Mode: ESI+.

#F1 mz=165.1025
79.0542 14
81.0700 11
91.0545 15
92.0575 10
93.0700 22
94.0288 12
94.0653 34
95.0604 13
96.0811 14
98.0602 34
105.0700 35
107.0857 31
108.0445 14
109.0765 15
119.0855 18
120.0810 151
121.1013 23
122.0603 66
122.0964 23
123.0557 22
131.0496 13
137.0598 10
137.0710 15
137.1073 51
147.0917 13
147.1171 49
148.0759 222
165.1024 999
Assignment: The ion is C9H13N2O+. Confidence 0.99. RT 2.5 min.
Assigned peaks: m/z 165.1024 precursor | m/z 148.0759 C9H10NO+ (NH3 lost) | m/z 147.0917 C9H11N2+ (H2O lost) | m/z 137.1073 C8H13N2+ (CO lost) | m/z 137.0710 C7H9N2O+ (C2H4 lost) | m/z 123.0557 C6H7N2O+ (C3H6 lost) | m/z 122.0964 C8H12N+ (HNCO lost) | m/z 122.0603 C7H8NO+ (C2H5N lost) | m/z 120.0810 C8H10N+ (CH3NO lost) | m/z 109.0765 C6H9N2+ (C3H4O lost) | m/z 108.0445 C6H6NO+ (C3H7N lost) | m/z 107.0857 C8H11+ (CH2N2O lost) | m/z 105.0700 C8H9+ (CH4N2O lost) | m/z 98.0602 C5H8NO+ (C4H5N lost) | m/z 96.0811 C6H10N+ (C3H3NO lost) | m/z 95.0604 C5H7N2+ (C4H6O lost) | m/z 94.0653 C6H8N+ (C3H5NO lost) | m/z 94.0288 C5H4NO+ (C4H9N lost) | m/z 93.0700 C7H9+ (C2H4N2O lost) | m/z 91.0545 C7H7+ (C2H6N2O lost) | m/z 81.0700 C6H9+ (C3H4N2O lost) | m/z 79.0542 C6H7+ (C3H6N2O lost)

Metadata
Sample origin: Homo sapiens
Instrument: Q Exactive
Preparation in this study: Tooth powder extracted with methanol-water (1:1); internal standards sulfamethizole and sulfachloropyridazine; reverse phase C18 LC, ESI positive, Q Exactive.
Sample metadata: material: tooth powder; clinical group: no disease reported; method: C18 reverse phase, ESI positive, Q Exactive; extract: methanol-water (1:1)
Title: phase2 1000 teeth
Keywords: Teeth, Stains
